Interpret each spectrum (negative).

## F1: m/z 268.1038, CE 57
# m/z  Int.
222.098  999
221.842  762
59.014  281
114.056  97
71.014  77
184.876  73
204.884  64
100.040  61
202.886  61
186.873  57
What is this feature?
Composition C9H18NO8-; not identified further. (p = 1.00). Retention time: 436 s.
Fragment ions: 222.098: C8H16NO6- loss of CH2O2; 114.056: C5H8NO2-; 100.040: C4H6NO2-; 71.014: C3H3O2-; 59.014: C2H3O2-

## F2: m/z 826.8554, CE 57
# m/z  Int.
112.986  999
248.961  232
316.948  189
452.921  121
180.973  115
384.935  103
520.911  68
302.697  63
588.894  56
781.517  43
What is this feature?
Unknown. Retention time: 460 s.

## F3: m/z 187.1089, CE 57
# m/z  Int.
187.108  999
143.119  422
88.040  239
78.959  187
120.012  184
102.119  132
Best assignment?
Ion C8H15N2O3-, likely [M-H]- of C8H16N2O3; structure open. (p = 0.95). Retention time: 474 s.
Chance of each structure for C8H16N2O3 [M-H]-: Val-L-Ala, CC(NC(=O)C(N)C(C)C)C(=O)O: 0.23; Ala-Val, CC(N)C(=O)NC(C(=O)O)C(C)C: 0.08; something else: 0.69
Fragment ions: 187.108: C8H15N2O3- (precursor); 143.119: C7H15N2O- loss of CO2; 88.040: C3H6NO2- loss of C5H9NO

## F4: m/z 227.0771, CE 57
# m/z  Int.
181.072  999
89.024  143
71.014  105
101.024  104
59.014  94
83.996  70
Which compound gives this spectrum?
Composition C7H15O8-; not identified further. (p = 1.00). Retention time: 474 s.
Fragment ions: 181.072: C6H13O6- loss of CH2O2; 101.024: C4H5O3-; 89.024: C3H5O3-; 71.014: C3H3O2-; 59.014: C2H3O2-

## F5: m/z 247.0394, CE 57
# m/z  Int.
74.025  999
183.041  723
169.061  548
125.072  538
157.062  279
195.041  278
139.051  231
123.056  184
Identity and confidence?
Ion C8H11N2O5S-, likely [M-H]- of C8H12N2O5S; structure open. (p = 0.96). Retention time: 477 s.
Chance of each structure for C8H12N2O5S [M-H]-: O=C(O)CNC(=O)C1CSCC(C(=O)O)N1 (in silico): 0.11; O=C(O)CN(CC(=O)O)C(=O)C1CSCN1: 0.08; something else: 0.81
Fragment ions: 195.041: C8H7N2O4- loss of H4OS; 183.041: C7H7N2O4- loss of CH4OS; 169.061: C7H9N2O3- loss of CH2O2S; 157.062: C6H9N2O3- loss of C2H2O2S; 139.051: C6H7N2O2-; 125.072: C6H9N2O-; 123.056: C6H7N2O-; 74.025: C2H4NO2-

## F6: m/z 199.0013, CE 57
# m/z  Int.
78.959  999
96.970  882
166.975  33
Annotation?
Ion C4H8O7P-, likely [M-H]- of C4H9O7P; structure open. (p = 1.00). Retention time: 478 s.
Chance of each structure for C4H9O7P [M-H]-: COC(=O)C(O)COP(=O)(O)O (in silico): 0.11; Erythrose 4-phosphate, O=CC(O)C(O)COP(=O)(O)O: 0.10; COC(COP(=O)(O)O)C(=O)O (in silico): 0.05; something else: 0.74
Fragment ions: 96.970: H2O4P-; 78.959: O3P-

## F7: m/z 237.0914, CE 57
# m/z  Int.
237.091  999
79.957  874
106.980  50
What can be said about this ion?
[M-H]- of C8H18N2O4S: 4-(2-Hydroxyethyl)-1-piperazineethanesulfonic acid, O=S(=O)(O)CCN1CCN(CCO)CC1. Class: Diazinanes. (p = 0.94). Retention time: 480 s.
Chance of each structure for C8H18N2O4S [M-H]-: 4-(2-Hydroxyethyl)-1-piperazineethanesulfonic acid, O=S(=O)(O)CCN1CCN(CCO)CC1: 0.94; something else: 0.06
Fragment ions: 237.091: C8H17N2O4S- (precursor); 106.980: C2H3O3S-

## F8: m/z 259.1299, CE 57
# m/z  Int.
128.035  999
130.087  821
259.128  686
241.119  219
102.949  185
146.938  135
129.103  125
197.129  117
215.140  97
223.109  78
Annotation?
[M-H]- of gamma-Glutamylleucine (C11H20N2O5); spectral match. CC(C)CC(NC(=O)CCC(N)C(=O)O)C(=O)O Stereochemistry is not determined. Retention time: 480 s.
Fragment ions: 259.128: C11H19N2O5- (precursor); 241.119: C11H17N2O4- loss of H2O; 223.109: C11H15N2O3- loss of 2 H2O; 197.129: C10H17N2O2- loss of CH2O3; 130.087: C6H12NO2-; 128.035: C5H6NO3-

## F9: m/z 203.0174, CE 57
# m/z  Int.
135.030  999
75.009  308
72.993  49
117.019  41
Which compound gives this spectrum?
Composition C5H8NaO7-; not identified further. This ion alone may not settle the call. (p = 0.95). Retention time: 483 s.
Fragment ions: 135.030: C4H7O5- loss of CHNaO2; 117.019: C4H5O4- loss of CH3NaO3; 75.009: C2H3O3-; 72.993: C2HO3-

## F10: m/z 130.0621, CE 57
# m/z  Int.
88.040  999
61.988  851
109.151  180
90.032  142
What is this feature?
Composition C4H8N3O2-; not identified further. (p = 1.00). Retention time: 483 s.
Fragment ions: 88.040: C3H6NO2- loss of CH2N2

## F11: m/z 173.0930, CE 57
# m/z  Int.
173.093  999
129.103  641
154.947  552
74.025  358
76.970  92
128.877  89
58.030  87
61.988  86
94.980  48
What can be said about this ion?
Composition C7H13N2O3-; not identified further. (p = 0.99). Retention time: 485 s.
Fragment ions: 173.093: C7H13N2O3- (precursor); 129.103: C6H13N2O- loss of CO2; 74.025: C2H4NO2- loss of C5H9NO; 58.030: C2H4NO-

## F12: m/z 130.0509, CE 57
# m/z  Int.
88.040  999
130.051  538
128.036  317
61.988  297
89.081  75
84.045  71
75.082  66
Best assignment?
Composition C5H8NO3-; not identified further. (p = 1.00). Retention time: 485 s.
Fragment ions: 130.051: C5H8NO3- (precursor); 88.040: C3H6NO2- loss of C2H2O; 84.045: C4H6NO- loss of CH2O2

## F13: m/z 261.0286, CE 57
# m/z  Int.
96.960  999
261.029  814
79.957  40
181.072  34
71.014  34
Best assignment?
Ion C6H13O9S-, likely [M-H]- of C6H14O9S; structure open. (p = 0.99). Retention time: 485 s.
Chance of each structure for C6H14O9S [M-H]-: O=S(=O)(O)OCC(O)C(O)C(O)C(O)CO (in silico): 0.11; something else: 0.89
Fragment ions: 261.029: C6H13O9S- (precursor); 96.960: HO4S-

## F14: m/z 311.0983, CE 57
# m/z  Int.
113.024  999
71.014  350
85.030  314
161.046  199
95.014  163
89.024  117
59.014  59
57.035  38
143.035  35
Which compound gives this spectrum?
Ion C11H19O10-, likely [M-H]- of C11H20O10; structure open. (p = 0.93). Retention time: 486 s.
Chance of each structure for C11H20O10 [M-H]-: Arabino-galactose, OCC1OC(O)C(O)C(OC2OCC(O)C(O)C2O)C1O: 0.14; beta-Gal-(1->3)-Ara, OCC1OC(OC2C(O)COC(O)C2O)C(O)C(O)C1O: 0.04; OCC(O)C1OC(OC2C(O)OCC(O)C2O)C(O)C1O: 0.03; something else: 0.79
Fragment ions: 161.046: C6H9O5-; 113.024: C5H5O3-; 95.014: C5H3O2-; 89.024: C3H5O3-; 85.030: C4H5O2-; 71.014: C3H3O2-; 59.014: C2H3O2-

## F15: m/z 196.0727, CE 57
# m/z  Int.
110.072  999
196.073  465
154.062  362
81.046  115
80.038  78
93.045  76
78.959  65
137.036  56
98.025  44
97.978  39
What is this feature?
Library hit: N-Acetylhistidine; C8H11N3O3; [M-H]-; CC(=O)NC(Cc1c[nH]cn1)C(=O)O. Retention time: 486 s.
Fragment ions: 196.073: C8H10N3O3- (precursor); 154.062: C6H8N3O2- loss of C2H2O; 137.036: C6H5N2O2- (piece *C(Cc1c[nH]cn1)C(=O)O); 110.072: C5H8N3- loss of C3H2O3; 98.025: C4H4NO2- loss of C4H6N2O; 93.045: C5H5N2-; 81.046: C4H5N2- (piece *Cc1c[nH]cn1)

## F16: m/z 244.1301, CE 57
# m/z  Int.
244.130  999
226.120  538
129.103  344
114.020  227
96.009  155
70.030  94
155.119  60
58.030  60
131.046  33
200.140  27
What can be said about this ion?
Composition C10H18N3O4-; not identified further. (p = 1.00). Retention time: 487 s.
Fragment ions: 244.130: C10H18N3O4- (precursor); 226.120: C10H16N3O3- loss of H2O; 200.140: C9H18N3O2- loss of CO2; 155.119: C8H15N2O- loss of C2H3NO3; 131.046: C4H7N2O3-; 129.103: C6H13N2O-; 114.020: C4H4NO3-; 96.009: C4H2NO2-; 70.030: C3H4NO-; 58.030: C2H4NO-

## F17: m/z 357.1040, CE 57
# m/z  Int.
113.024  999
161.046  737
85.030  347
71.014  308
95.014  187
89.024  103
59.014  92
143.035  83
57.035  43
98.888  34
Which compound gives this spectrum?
Composition C12H21O12-; not identified further. (p = 0.99). Retention time: 488 s.
Fragment ions: 161.046: C6H9O5-; 143.035: C6H7O4-; 113.024: C5H5O3-; 95.014: C5H3O2-; 89.024: C3H5O3-; 85.030: C4H5O2-; 71.014: C3H3O2-; 59.014: C2H3O2-; 57.035: C3H5O-

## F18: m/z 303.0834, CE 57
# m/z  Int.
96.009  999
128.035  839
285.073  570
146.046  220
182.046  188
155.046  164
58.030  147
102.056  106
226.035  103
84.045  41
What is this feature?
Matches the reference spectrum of spaglumic acid. Formula C11H16N2O8, ion [M-H]-, structure CC(=O)NC(CC(=O)O)C(=O)NC(CCC(=O)O)C(=O)O. Retention time: 489 s.
Fragment ions: 285.073: C11H13N2O7- loss of H2O; 226.035: C9H8NO6- loss of C2H7NO2; 182.046: C8H8NO4-; 155.046: C6H7N2O3-; 146.046: C5H8NO4- (piece *NC(CCC(=O)O)C(=O)O); 128.035: C5H6NO3- (piece *C(CC(=O)O)NC(C)=O); 102.056: C4H8NO2-; 96.009: C4H2NO2-; 84.045: C4H6NO-; 58.030: C2H4NO-

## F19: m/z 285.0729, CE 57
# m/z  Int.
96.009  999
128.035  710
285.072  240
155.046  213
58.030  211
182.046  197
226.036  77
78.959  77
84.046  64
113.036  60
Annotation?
Composition C11H13N2O7-; not identified further. (p = 1.00) Co-elutes with F18, which gives this ion as a fragment: possibly formed in the source. Retention time: 490 s.
Fragment ions: 285.072: C11H13N2O7- (precursor); 226.036: C9H8NO6- loss of C2H5NO; 182.046: C8H8NO4-; 155.046: C6H7N2O3-; 128.035: C5H6NO3-; 113.036: C4H5N2O2-; 96.009: C4H2NO2-; 84.046: C4H6NO-; 58.030: C2H4NO-

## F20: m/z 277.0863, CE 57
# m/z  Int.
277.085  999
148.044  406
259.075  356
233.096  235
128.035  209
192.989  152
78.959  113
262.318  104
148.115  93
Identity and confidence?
Ion C10H17N2O5S-, likely [M-H]- of C10H18N2O5S; structure open. (p = 0.95). Retention time: 491 s.
Chance of each structure for C10H18N2O5S [M-H]-: Met-Glu, CSCCC(N)C(=O)NC(CCC(=O)O)C(=O)O: 0.39; Glu-Met, CSCCC(NC(=O)C(N)CCC(=O)O)C(=O)O: 0.06; gamma-Glutamylmethionine, CSCCC(NC(=O)CCC(N)C(=O)O)C(=O)O: 0.04; something else: 0.51
Fragment ions: 277.085: C10H17N2O5S- (precursor); 259.075: C10H15N2O4S- loss of H2O; 233.096: C9H17N2O3S- loss of CO2; 148.044: C5H10NO2S-; 128.035: C5H6NO3-

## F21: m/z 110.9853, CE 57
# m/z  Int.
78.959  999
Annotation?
Ion CH4O4P-, likely [M-H]- of CH5O4P; structure open. (p = 0.95). Retention time: 494 s.
Chance of each structure for CH5O4P [M-H]-: Methyl dihydrogen phosphate, COP(=O)(O)O: 0.22; (Hydroxymethyl)phosphonic acid, O=P(O)(O)CO: 0.18; something else: 0.60
Fragment ions: 78.959: O3P- loss of CH4O

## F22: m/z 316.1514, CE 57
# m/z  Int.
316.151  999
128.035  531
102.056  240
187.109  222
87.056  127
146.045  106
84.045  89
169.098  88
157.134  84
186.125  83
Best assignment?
Composition C13H22N3O6-; not identified further. Class: Polypeptides. (p = 1.00). Retention time: 495 s.
Fragment ions: 316.151: C13H22N3O6- (precursor); 187.109: C8H15N2O3-; 186.125: C8H16N3O2-; 169.098: C8H13N2O2-; 157.134: C8H17N2O-; 146.045: C5H8NO4-; 128.035: C5H6NO3-; 102.056: C4H8NO2-; 87.056: C3H7N2O-; 84.045: C4H6NO-

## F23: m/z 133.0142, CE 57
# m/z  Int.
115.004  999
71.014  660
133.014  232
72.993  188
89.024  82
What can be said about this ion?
Composition C4H5O5-; not identified further. Class: Hydroxy acids and derivatives. (p = 1.00). Retention time: 497 s.
Fragment ions: 133.014: C4H5O5- (precursor); 115.004: C4H3O4- loss of H2O; 89.024: C3H5O3- loss of CO2; 72.993: C2HO3- loss of C2H4O2; 71.014: C3H3O2- loss of CH2O3

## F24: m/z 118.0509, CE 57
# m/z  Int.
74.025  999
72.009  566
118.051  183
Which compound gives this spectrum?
Ion C4H8NO3-, likely [M-H]- of C4H9NO3; structure open. (p = 0.98). Retention time: 497 s.
Chance of each structure for C4H9NO3 [M-H]-: threonine, CC(O)C(N)C(=O)O: 0.11; 2,3-dihydroxybutanamide, CC(O)C(O)C(N)=O: 0.11; O-methylserine, COCC(N)C(=O)O: 0.04; something else: 0.74
Fragment ions: 118.051: C4H8NO3- (precursor); 74.025: C2H4NO2- loss of C2H4O; 72.009: C2H2NO2- loss of C2H6O

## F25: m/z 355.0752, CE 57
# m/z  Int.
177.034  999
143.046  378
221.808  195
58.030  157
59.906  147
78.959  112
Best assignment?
Composition C10H19N4O6S2-; not identified further. This ion alone may not settle the call. (p = 0.98). Retention time: 500 s.
Fragment ions: 177.034: C5H9N2O3S-; 143.046: C5H7N2O3-; 58.030: C2H4NO-

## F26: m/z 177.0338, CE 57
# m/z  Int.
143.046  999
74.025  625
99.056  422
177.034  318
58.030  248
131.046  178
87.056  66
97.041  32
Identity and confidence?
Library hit: Cys-gly; C5H10N2O3S; [M-H]-; C(=O)(O)CNC(=O)C(N)CS. Retention time: 501 s.
Fragment ions: 177.034: C5H9N2O3S- (precursor); 143.046: C5H7N2O3- loss of H2S; 131.046: C4H7N2O3- loss of CH2S; 99.056: C4H7N2O- loss of CH2O2S; 74.025: C2H4NO2- glycinate; 58.030: C2H4NO-

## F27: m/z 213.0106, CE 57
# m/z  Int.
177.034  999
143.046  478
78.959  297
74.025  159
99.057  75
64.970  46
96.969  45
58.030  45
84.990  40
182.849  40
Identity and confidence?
Cys-gly, NC(CS)C(=O)NCC(=O)O or a close isomer (C5H10N2O3S, [M+Cl]-). (p = 0.93). Retention time: 503 s.
Chance of each structure for C5H10N2O3S [M+Cl]-: Cys-gly, NC(CS)C(=O)NCC(=O)O: 0.93; something else: 0.07
Fragment ions: 177.034: C5H9N2O3S- loss of HCl; 143.046: C5H7N2O3- loss of H3ClS; 99.057: C4H7N2O-; 78.959: CClO2-; 74.025: C2H4NO2-; 64.970: HO2S-; 58.030: C2H4NO-

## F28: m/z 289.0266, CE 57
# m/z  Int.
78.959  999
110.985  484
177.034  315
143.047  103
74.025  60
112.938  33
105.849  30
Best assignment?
No confident match or formula. Retention time: 503 s.

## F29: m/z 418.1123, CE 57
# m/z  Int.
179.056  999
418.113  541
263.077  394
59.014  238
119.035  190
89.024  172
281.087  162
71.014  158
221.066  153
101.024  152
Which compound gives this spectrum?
[M+Cl]- of C14H25NO11. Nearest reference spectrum Gal.beta.1-4GlcNAc, CC(=O)NC1C(O)OC(CO)C(OC2OC(CO)C(O)C(O)C2O)C1O; the fit is partial, so an isomer is as likely. Retention time: 504 s.
Fragment ions: 418.113: C14H25ClNO11- (precursor); 221.066: C8H13O7-; 179.056: C6H11O6-; 119.035: C4H7O4-; 101.024: C4H5O3-; 89.024: C3H5O3-; 71.014: C3H3O2-; 59.014: C2H3O2-

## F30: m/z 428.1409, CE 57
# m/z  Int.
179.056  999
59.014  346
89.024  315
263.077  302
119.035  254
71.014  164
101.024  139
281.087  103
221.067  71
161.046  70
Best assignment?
Putatively Gal.beta.1-4GlcNAc (C14H25NO11, [M+HCOO]-): CC(=O)NC1C(O)OC(CO)C(OC2OC(CO)C(O)C(O)C2O)C1O No standard was run, so an isomer is possible. Retention time: 504 s.
Fragment ions: 281.087: C10H17O9-; 263.077: C10H15O8-; 221.067: C8H13O7-; 179.056: C6H11O6-; 161.046: C6H9O5-; 119.035: C4H7O4-; 101.024: C4H5O3-; 89.024: C3H5O3-; 71.014: C3H3O2-; 59.014: C2H3O2-

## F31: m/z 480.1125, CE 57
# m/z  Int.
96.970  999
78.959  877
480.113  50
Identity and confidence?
Level 4: C14H28NO15P | [M-H]-. Retention time: 505 s.
Fragment ions: 480.113: C14H27NO15P- (precursor); 96.970: H2O4P-; 78.959: O3P-

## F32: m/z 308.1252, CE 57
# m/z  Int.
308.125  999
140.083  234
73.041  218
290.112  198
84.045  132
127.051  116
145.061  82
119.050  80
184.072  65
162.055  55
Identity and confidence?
Composition C14H18N3O5-; not identified further. Class: Carboxylic acids and derivatives. (p = 1.00). Retention time: 507 s.
Fragment ions: 308.125: C14H18N3O5- (precursor); 184.072: C7H10N3O3-; 162.055: C9H8NO2-; 145.061: C5H9N2O3-; 140.083: C6H10N3O-; 127.051: C5H7N2O2-; 119.050: C8H7O-; 84.045: C4H6NO-; 73.041: C2H5N2O-

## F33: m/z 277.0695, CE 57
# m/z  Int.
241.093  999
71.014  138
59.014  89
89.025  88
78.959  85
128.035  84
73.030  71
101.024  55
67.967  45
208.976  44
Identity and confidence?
Ion C8H18ClO8-, likely [M+Cl]- of C8H18O8; structure open. (p = 0.98). Retention time: 508 s.
Chance of each structure for C8H18O8 [M+Cl]-: OCC(O)C(O)C(O)C(O)C(O)C(O)CO: 0.22; OCC(O)C(O)C(O)(CO)C(O)C(O)CO (in silico): 0.04; OCC(O)C(O)C(O)C(O)(CO)C(O)CO (in silico): 0.03; something else: 0.71
Fragment ions: 241.093: C8H17O8- loss of HCl; 101.024: C4H5O3-; 89.025: C3H5O3-; 78.959: CClO2-; 73.030: C3H5O2-; 71.014: C3H3O2-; 59.014: C2H3O2-

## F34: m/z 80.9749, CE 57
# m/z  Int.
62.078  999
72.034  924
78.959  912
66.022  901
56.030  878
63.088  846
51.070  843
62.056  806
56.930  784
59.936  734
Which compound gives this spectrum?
Unknown. Retention time: 510 s.

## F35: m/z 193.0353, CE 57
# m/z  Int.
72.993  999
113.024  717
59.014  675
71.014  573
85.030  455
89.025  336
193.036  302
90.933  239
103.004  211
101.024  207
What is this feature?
Composition C6H9O7-; not identified further. Class: Organooxygen compounds. (p = 1.00). Retention time: 512 s.
Fragment ions: 193.036: C6H9O7- (precursor); 113.024: C5H5O3- loss of CH4O4; 103.004: C3H3O4- loss of C3H6O3; 101.024: C4H5O3- loss of C2H4O4; 89.025: C3H5O3-; 85.030: C4H5O2-; 72.993: C2HO3-; 71.014: C3H3O2-; 59.014: C2H3O2-

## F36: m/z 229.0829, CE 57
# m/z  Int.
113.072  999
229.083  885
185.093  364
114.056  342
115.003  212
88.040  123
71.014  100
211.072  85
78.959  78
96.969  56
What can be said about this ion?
Composition C9H13N2O5-; not identified further. (p = 1.00). Retention time: 513 s.
Fragment ions: 229.083: C9H13N2O5- (precursor); 211.072: C9H11N2O4- loss of H2O; 185.093: C8H13N2O3- loss of CO2; 115.003: C4H3O4-; 114.056: C5H8NO2-; 113.072: C5H9N2O-; 88.040: C3H6NO2-; 71.014: C3H3O2-

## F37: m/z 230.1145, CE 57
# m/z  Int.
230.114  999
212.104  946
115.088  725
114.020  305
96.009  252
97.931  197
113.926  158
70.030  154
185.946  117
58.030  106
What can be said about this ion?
Composition C9H16N3O4-; not identified further. (p = 1.00). Retention time: 514 s.
Fragment ions: 230.114: C9H16N3O4- (precursor); 212.104: C9H14N3O3- loss of H2O; 115.088: C5H11N2O-; 114.020: C4H4NO3-; 96.009: C4H2NO2-; 70.030: C3H4NO-; 58.030: C2H4NO-

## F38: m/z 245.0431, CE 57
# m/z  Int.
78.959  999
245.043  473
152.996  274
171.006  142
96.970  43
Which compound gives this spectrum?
Composition C6H14O8P-; not identified further. (p = 1.00). Retention time: 515 s.
Fragment ions: 245.043: C6H14O8P- (precursor); 171.006: C3H8O6P- loss of C3H6O2; 152.996: C3H6O5P- loss of C3H8O3; 96.970: H2O4P-; 78.959: O3P-

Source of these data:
Sample origin: Homo sapiens
Mass spectrometer: Thermo Q Exactive HF hybrid Orbitrap
Sample: treatment: mock infection (DMEM only); time: 4 days; strain: A549; material: A549 cells; genotype: Human
Project: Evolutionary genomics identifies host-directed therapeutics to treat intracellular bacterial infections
